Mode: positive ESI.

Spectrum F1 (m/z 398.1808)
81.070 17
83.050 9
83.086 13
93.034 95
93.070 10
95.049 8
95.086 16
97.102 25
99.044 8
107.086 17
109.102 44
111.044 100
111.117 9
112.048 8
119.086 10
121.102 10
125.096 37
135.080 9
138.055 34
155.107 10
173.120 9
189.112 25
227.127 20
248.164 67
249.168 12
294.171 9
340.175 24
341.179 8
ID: Tentative composition C19H28NO8+. RT = 4.6 min.
Annotated peaks: m/z 81.070 C6H9+; m/z 83.050 C5H7O+; m/z 83.086 C6H11+; m/z 93.034 C6H5O+; m/z 93.070 C7H9+; m/z 95.049 C6H7O+; m/z 95.086 C7H11+; m/z 97.102 C7H13+; m/z 99.044 C5H7O2+; m/z 107.086 C8H11+; m/z 109.102 C8H13+; m/z 111.044 C6H7O2+; m/z 111.117 C8H15+; m/z 119.086 C9H11+; m/z 121.102 C9H13+; m/z 125.096 C8H13O+; m/z 135.080 C9H11O+; m/z 138.055 C7H8NO2+; m/z 155.107 C9H15O2+; m/z 189.112 C9H17O4+; m/z 227.127 C12H19O4+; m/z 248.164 C15H22NO2+; m/z 294.171 C16H24NO4+; m/z 340.175 C17H26NO6+ (C2H2O2 lost)

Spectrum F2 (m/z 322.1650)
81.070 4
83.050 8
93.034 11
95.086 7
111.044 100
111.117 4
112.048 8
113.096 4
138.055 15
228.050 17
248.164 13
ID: Composition C17H24NO5+; not identified further. Another ion of the same compound would help confirm this. RT = 4.5 min.
Annotated peaks: m/z 81.070 C6H9+; m/z 83.050 C5H7O+; m/z 93.034 C6H5O+; m/z 95.086 C7H11+; m/z 111.044 C6H7O2+; m/z 111.117 C8H15+; m/z 113.096 C7H13O+; m/z 138.055 C7H8NO2+; m/z 248.164 C15H22NO2+ (C2H2O3 lost)

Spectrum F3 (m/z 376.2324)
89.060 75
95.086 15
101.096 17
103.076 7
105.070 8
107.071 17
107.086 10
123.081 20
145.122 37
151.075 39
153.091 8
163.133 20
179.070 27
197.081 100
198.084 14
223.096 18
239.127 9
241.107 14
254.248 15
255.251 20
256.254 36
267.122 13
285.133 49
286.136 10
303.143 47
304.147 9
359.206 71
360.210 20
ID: Ion C18H34NO7+, likely [M+NH4]+ of C18H30O7; structure open. RT = 4.8 min.
Annotated peaks: m/z 89.060 C4H9O2+; m/z 95.086 C7H11+; m/z 101.096 C6H13O+; m/z 103.076 C5H11O2+; m/z 105.070 C8H9+; m/z 107.071 C4H11O3+; m/z 107.086 C8H11+; m/z 123.081 C8H11O+; m/z 145.122 C8H17O2+; m/z 151.075 C9H11O2+; m/z 153.091 C9H13O2+; m/z 163.133 C8H19O3+; m/z 179.070 C10H11O3+; m/z 197.081 C10H13O4+; m/z 254.248 C16H32NO+; m/z 303.143 C14H23O7+ (C4H11N lost); m/z 359.206 C18H31O7+ (NH3 lost)

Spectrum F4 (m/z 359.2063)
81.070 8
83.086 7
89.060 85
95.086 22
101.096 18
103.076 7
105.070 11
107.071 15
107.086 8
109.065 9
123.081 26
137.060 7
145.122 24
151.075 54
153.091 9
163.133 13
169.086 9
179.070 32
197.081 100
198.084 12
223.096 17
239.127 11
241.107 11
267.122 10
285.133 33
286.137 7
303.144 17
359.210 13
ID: Ion C18H31O7+, likely [M+H]+ of C18H30O7; structure open. RT = 4.8 min.
Annotated peaks: m/z 81.070 C6H9+; m/z 83.086 C6H11+; m/z 89.060 C4H9O2+; m/z 95.086 C7H11+; m/z 101.096 C6H13O+; m/z 103.076 C5H11O2+; m/z 105.070 C8H9+; m/z 107.071 C4H11O3+; m/z 107.086 C8H11+; m/z 109.065 C7H9O+; m/z 123.081 C8H11O+; m/z 137.060 C8H9O2+; m/z 145.122 C8H17O2+; m/z 151.075 C9H11O2+; m/z 153.091 C9H13O2+; m/z 163.133 C8H19O3+; m/z 169.086 C9H13O3+; m/z 179.070 C10H11O3+; m/z 197.081 C10H13O4+; m/z 239.127 C13H19O4+; m/z 241.107 C12H17O5+; m/z 285.133 C14H21O6+ (C4H10O lost); m/z 303.144 C14H23O7+ (C4H8 lost); m/z 359.210 C18H31O7+ precursor

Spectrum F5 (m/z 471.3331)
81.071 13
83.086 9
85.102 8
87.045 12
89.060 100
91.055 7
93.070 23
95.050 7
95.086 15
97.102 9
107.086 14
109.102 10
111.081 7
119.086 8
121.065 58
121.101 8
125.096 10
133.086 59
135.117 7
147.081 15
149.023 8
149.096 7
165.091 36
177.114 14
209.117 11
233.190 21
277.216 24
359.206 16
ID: Ion C26H47O7+, likely [M+H]+ of C26H46O7; structure open. RT = 5.3 min.
Chance of each structure for C26H46O7 [M+H]+: 0.47 CC(C)(C)CC(C)(C)c1ccc(OCCOCCOCCOCCOCCOCCO)cc1; 0.04 CCCCCCCCc1ccc(OCCOCCOCCOCCOCCOCCO)cc1; 0.49 something else
Annotated peaks: m/z 81.071 C6H9+; m/z 83.086 C6H11+; m/z 85.102 C6H13+; m/z 87.045 C4H7O2+; m/z 91.055 C7H7+; m/z 93.070 C7H9+; m/z 95.050 C6H7O+; m/z 95.086 C7H11+; m/z 97.102 C7H13+; m/z 107.086 C8H11+; m/z 109.102 C8H13+; m/z 111.081 C7H11O+; m/z 119.086 C9H11+; m/z 121.065 C8H9O+; m/z 121.101 C9H13+; m/z 125.096 C8H13O+; m/z 135.117 C10H15+; m/z 147.081 C10H11O+; m/z 149.023 C8H5O3+; m/z 149.096 C10H13O+; m/z 165.091 C10H13O2+; m/z 209.117 C12H17O3+; m/z 233.190 C16H25O+; m/z 277.216 C18H29O2+; m/z 359.206 C18H31O7+

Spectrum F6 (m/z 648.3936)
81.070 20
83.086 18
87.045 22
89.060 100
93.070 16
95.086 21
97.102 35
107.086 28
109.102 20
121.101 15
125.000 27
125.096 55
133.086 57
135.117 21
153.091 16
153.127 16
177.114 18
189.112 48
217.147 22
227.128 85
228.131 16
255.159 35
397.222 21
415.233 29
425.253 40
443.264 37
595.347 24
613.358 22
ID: Composition C32H58NO12+; not identified further. Class: Glycerolipids. RT = 5.1 min.
Annotated peaks: m/z 81.070 C6H9+; m/z 83.086 C6H11+; m/z 87.045 C4H7O2+; m/z 89.060 C4H9O2+; m/z 93.070 C7H9+; m/z 95.086 C7H11+; m/z 97.102 C7H13+; m/z 107.086 C8H11+; m/z 109.102 C8H13+; m/z 121.101 C9H13+; m/z 125.096 C8H13O+; m/z 133.086 C6H13O3+; m/z 135.117 C10H15+; m/z 153.091 C9H13O2+; m/z 153.127 C10H17O+; m/z 177.114 C11H15NO+•; m/z 189.112 C9H17O4+; m/z 217.147 C14H19NO+•; m/z 227.128 C12H19O4+; m/z 255.159 C14H23O4+; m/z 397.222 C21H33O7+; m/z 415.233 C21H35O8+; m/z 425.253 C23H37O7+; m/z 443.264 C23H39O8+; m/z 595.347 C32H51O10+ (2 H2O + NH3 lost); m/z 613.358 C32H53O11+ (H2O + NH3 lost)

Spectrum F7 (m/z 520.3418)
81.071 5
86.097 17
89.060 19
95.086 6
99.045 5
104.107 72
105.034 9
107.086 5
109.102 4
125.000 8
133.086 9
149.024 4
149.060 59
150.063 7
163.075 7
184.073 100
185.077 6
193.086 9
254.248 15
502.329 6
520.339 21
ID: Composition C26H51NO7P+; not identified further. RT = 5.1 min.
Annotated peaks: m/z 81.071 C6H9+; m/z 86.097 C5H12N+; m/z 95.086 C7H11+; m/z 99.045 C5H7O2+; m/z 104.107 C5H14NO+; m/z 105.034 C7H5O+; m/z 107.086 C8H11+; m/z 109.102 C8H13+; m/z 125.000 C2H6O4P+; m/z 149.024 C8H5O3+; m/z 149.060 C9H9O2+; m/z 163.075 C10H11O2+; m/z 184.073 C5H15NO4P+; m/z 193.086 C11H13O3+; m/z 254.248 C16H32NO+; m/z 502.329 C26H49NO6P+ (H2O lost); m/z 520.339 C26H51NO7P+ precursor

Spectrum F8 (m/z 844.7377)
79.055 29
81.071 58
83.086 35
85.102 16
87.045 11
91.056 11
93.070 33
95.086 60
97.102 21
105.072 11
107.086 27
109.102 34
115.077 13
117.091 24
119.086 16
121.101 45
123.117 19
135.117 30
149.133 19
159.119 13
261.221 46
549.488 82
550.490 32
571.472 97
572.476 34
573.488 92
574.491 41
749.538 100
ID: [M+NH4]+ of TG 50:4, C53H94O6 (rule-based lipid annotation). RT = 6.6 min.
Annotated peaks: m/z 79.055 C6H7+; m/z 81.071 C6H9+; m/z 83.086 C6H11+; m/z 85.102 C6H13+; m/z 93.070 C7H9+; m/z 95.086 C7H11+; m/z 97.102 C7H13+; m/z 107.086 C8H11+; m/z 109.102 C8H13+; m/z 117.091 C6H13O2+; m/z 119.086 C9H11+; m/z 121.101 C9H13+; m/z 123.117 C9H15+; m/z 135.117 C10H15+; m/z 149.133 C11H17+; m/z 261.221 C18H29O+; m/z 549.488 C35H65O4+; m/z 571.472 C37H63O4+; m/z 573.488 C37H65O4+

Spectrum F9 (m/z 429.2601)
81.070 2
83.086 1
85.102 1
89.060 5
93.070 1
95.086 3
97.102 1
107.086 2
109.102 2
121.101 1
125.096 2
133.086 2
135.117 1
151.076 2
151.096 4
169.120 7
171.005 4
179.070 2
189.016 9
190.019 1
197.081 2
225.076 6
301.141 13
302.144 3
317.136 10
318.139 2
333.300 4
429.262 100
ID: Ion C24H38NaO5+, likely [M+Na]+ of C24H38O5; structure open. RT = 5.6 min.
Annotated peaks: m/z 81.070 C6H9+; m/z 83.086 C6H11+; m/z 85.102 C6H13+; m/z 93.070 C7H9+; m/z 95.086 C7H11+; m/z 97.102 C7H13+; m/z 107.086 C8H11+; m/z 109.102 C8H13+; m/z 121.101 C9H13+; m/z 125.096 C8H13O+; m/z 135.117 C10H15+; m/z 151.076 C9H11O2+; m/z 151.096 C6H15O4+; m/z 169.120 C8H18NaO2+; m/z 179.070 C10H11O3+; m/z 189.016 C8H6NaO4+; m/z 197.081 C10H13O4+; m/z 225.076 C11H13O5+; m/z 301.141 C16H22NaO4+; m/z 317.136 C16H22NaO5+; m/z 429.262 C24H38NaO5+ precursor

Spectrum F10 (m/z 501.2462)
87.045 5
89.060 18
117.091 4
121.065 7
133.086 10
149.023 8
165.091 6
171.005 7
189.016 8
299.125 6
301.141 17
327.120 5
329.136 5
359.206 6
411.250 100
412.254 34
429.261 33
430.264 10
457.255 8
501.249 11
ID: Ion C26H38NaO8+, likely [M+Na]+ of C26H38O8; structure open. RT = 5.5 min.
Annotated peaks: m/z 87.045 C4H7O2+; m/z 89.060 C4H9O2+; m/z 117.091 C6H13O2+; m/z 121.065 C8H9O+; m/z 133.086 C6H13O3+; m/z 149.023 C8H5O3+; m/z 165.091 C10H13O2+; m/z 189.016 C8H6NaO4+; m/z 299.125 C16H20NaO4+; m/z 301.141 C16H22NaO4+; m/z 327.120 C17H20NaO5+; m/z 329.136 C17H22NaO5+; m/z 359.206 C18H31O7+; m/z 411.250 C24H36NaO4+ (C2H2O4 lost); m/z 429.261 C24H38NaO5+ (C2O3 lost); m/z 457.255 C25H38NaO6+ (CO2 lost); m/z 501.249 C26H38NaO8+ precursor

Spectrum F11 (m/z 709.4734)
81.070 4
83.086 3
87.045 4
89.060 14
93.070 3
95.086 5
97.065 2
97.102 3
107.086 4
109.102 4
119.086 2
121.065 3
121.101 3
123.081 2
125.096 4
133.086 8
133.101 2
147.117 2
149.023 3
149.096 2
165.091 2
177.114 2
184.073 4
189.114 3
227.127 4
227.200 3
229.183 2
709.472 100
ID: Ion C34H70NaO13+, likely [M+Na]+ of C34H70O13; structure open. Another ion of the same compound would help confirm this. RT = 5.2 min.
Annotated peaks: m/z 81.070 C6H9+; m/z 83.086 C6H11+; m/z 87.045 C4H7O2+; m/z 89.060 C4H9O2+; m/z 93.070 C7H9+; m/z 95.086 C7H11+; m/z 97.065 C6H9O+; m/z 97.102 C7H13+; m/z 107.086 C8H11+; m/z 109.102 C8H13+; m/z 119.086 C9H11+; m/z 121.065 C8H9O+; m/z 121.101 C9H13+; m/z 123.081 C8H11O+; m/z 125.096 C8H13O+; m/z 133.086 C6H13O3+; m/z 133.101 C10H13+; m/z 147.117 C11H15+; m/z 149.023 C8H5O3+; m/z 149.096 C10H13O+; m/z 165.091 C10H13O2+; m/z 184.073 C9H12O4+•; m/z 227.127 C12H19O4+; m/z 227.200 C14H27O2+; m/z 709.472 C34H70NaO13+ precursor

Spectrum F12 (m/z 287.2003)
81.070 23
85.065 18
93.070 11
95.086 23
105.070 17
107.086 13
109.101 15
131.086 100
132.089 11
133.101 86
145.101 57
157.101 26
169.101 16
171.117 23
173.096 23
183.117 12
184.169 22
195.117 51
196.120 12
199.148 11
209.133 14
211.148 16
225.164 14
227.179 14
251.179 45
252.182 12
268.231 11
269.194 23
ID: Ion C19H27O2+, likely [M+H]+ of C19H26O2; structure open. RT = 4.7 min.
Annotated peaks: m/z 81.070 C6H9+; m/z 85.065 C5H9O+; m/z 93.070 C7H9+; m/z 95.086 C7H11+; m/z 105.070 C8H9+; m/z 107.086 C8H11+; m/z 109.101 C8H13+; m/z 131.086 C10H11+; m/z 133.101 C10H13+; m/z 145.101 C11H13+; m/z 157.101 C12H13+; m/z 169.101 C13H13+; m/z 171.117 C13H15+; m/z 173.096 C12H13O+; m/z 183.117 C14H15+; m/z 199.148 C15H19+ (C4H8O2 lost); m/z 209.133 C16H17+ (C3H10O2 lost); m/z 211.148 C16H19+ (C3H8O2 lost); m/z 225.164 C17H21+ (C2H6O2 lost); m/z 227.179 C17H23+ (C2H4O2 lost); m/z 251.179 C19H23+ (2 H2O lost)

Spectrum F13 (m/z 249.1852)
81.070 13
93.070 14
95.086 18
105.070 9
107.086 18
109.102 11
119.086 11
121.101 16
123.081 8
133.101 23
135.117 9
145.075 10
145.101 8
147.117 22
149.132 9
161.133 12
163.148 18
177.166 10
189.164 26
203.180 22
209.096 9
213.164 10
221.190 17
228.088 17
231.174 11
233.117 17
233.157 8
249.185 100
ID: Composition C16H25O2+; not identified further. RT = 4.4 min.
Annotated peaks: m/z 81.070 C6H9+; m/z 93.070 C7H9+; m/z 95.086 C7H11+; m/z 105.070 C8H9+; m/z 107.086 C8H11+; m/z 109.102 C8H13+; m/z 119.086 C9H11+; m/z 121.101 C9H13+; m/z 123.081 C8H11O+; m/z 133.101 C10H13+; m/z 135.117 C10H15+; m/z 145.101 C11H13+; m/z 147.117 C11H15+; m/z 149.132 C11H17+; m/z 161.133 C12H17+ (C4H8O2 lost); m/z 163.148 C12H19+ (C4H6O2 lost); m/z 189.164 C14H21+ (C2H4O2 lost); m/z 203.180 C15H23+ (CH2O2 lost); m/z 213.164 C16H21+ (2 H2O lost); m/z 221.190 C15H25O+ (CO lost); m/z 231.174 C16H23O+ (H2O lost); m/z 249.185 C16H25O2+ precursor

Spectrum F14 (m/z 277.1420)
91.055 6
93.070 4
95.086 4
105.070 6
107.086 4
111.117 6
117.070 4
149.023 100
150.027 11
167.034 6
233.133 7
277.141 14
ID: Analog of Dibutyl phthalate (CCCCOC(=O)c1ccccc1C(=O)OCCCC); mass difference -2.0157, -H2. Likely C16H20O4, observed as [M+H]+. The formula is firmer than the structure. RT = 4.3 min.
Annotated peaks: m/z 91.055 C7H7+; m/z 93.070 C7H9+; m/z 95.086 C7H11+; m/z 107.086 C8H11+; m/z 117.070 C9H9+; m/z 149.023 C8H5O3+; m/z 167.034 C8H7O4+; m/z 277.141 C16H21O4+ precursor

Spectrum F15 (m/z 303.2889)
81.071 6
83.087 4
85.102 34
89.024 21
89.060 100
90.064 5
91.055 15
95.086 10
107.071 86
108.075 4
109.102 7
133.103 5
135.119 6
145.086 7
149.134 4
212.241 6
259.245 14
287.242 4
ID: Ion C18H39O3+, likely [M+H]+ of C18H38O3; structure open. RT = 5.8 min.
Chance of each structure for C18H38O3 [M+H]+: 0.52 2-(2-tetradecoxyethoxy)ethanol, CCCCCCCCCCCCCCOCCOCCO; 0.48 something else
Annotated peaks: m/z 85.102 C6H13+; m/z 95.086 C7H11+; m/z 107.071 C4H11O3+; m/z 109.102 C8H13+

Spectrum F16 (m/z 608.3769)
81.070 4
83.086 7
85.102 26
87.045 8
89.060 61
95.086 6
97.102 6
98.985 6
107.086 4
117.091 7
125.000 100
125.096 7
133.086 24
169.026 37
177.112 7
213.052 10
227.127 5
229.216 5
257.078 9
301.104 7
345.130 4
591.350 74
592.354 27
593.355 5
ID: Ion C26H59NO12P+, likely [M+NH4]+ of C26H55O12P; structure open. Class: Organic phosphoric acids and derivatives. RT = 4.9 min.
Chance of each structure for C26H55O12P [M+NH4]+: 0.13 CCCCCCCCCCOCCOCCOCCOCCOCCOCCOCCOCCOP(=O)(O)O (in silico); 0.87 something else
Annotated peaks: m/z 81.070 C6H9+; m/z 83.086 C6H11+; m/z 85.102 C6H13+; m/z 87.045 C4H7O2+; m/z 89.060 C4H9O2+; m/z 95.086 C7H11+; m/z 97.102 C7H13+; m/z 98.985 H4O4P+; m/z 107.086 C8H11+; m/z 117.091 C6H13O2+; m/z 125.000 C2H6O4P+; m/z 125.096 C8H13O+; m/z 133.086 C6H13O3+; m/z 169.026 C4H10O5P+; m/z 177.112 C8H17O4+; m/z 213.052 C6H14O6P+; m/z 227.127 C12H19O4+; m/z 229.216 C14H29O2+; m/z 257.078 C8H18O7P+; m/z 301.104 C10H22O8P+; m/z 591.350 C26H56O12P+ (NH3 lost)

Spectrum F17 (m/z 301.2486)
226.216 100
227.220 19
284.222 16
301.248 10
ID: Ion C16H33N2O3+, likely [M+H]+ of C16H32N2O3; structure open. Class: Carboxylic acids and derivatives. RT = 4.2 min.
Chance of each structure for C16H32N2O3 [M+H]+: 0.15 2-[2-(dodecanoylamino)ethylamino]acetic acid, CCCCCCCCCCCC(=O)NCCNCC(=O)O; 0.85 something else
Annotated peaks: m/z 226.216 C14H28NO+ (C2H5NO2 lost); m/z 284.222 C16H30NO3+ (NH3 lost); m/z 301.248 C16H33N2O3+ precursor

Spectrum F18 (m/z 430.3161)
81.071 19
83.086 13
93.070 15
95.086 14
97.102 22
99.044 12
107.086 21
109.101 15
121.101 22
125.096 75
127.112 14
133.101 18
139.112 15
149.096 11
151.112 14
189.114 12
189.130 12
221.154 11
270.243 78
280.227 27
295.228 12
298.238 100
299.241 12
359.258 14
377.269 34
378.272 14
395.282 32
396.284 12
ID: Composition C23H44NO6+; not identified further. RT = 4.3 min.
Annotated peaks: m/z 81.071 C6H9+; m/z 83.086 C6H11+; m/z 93.070 C7H9+; m/z 95.086 C7H11+; m/z 97.102 C7H13+; m/z 99.044 C5H7O2+; m/z 107.086 C8H11+; m/z 109.101 C8H13+; m/z 121.101 C9H13+; m/z 125.096 C8H13O+; m/z 127.112 C8H15O+; m/z 133.101 C10H13+; m/z 139.112 C9H15O+; m/z 149.096 C10H13O+; m/z 151.112 C10H15O+; m/z 189.114 C12H15NO+•; m/z 221.154 C14H21O2+; m/z 270.243 C16H32NO2+; m/z 280.227 C17H30NO2+; m/z 295.228 C18H31O3+; m/z 298.238 C17H32NO3+; m/z 359.258 C23H35O3+ (H9NO3 lost); m/z 377.269 C23H37O4+ (2 H2O + NH3 lost)

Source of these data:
Listed for the study as a whole: Homo sapiens, environmental samples
Mass spectrometer: Orbitrap (Q-Exactive)
Study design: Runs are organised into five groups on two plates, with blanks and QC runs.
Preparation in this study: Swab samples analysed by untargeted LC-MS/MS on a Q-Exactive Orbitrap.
Sample: material: swab
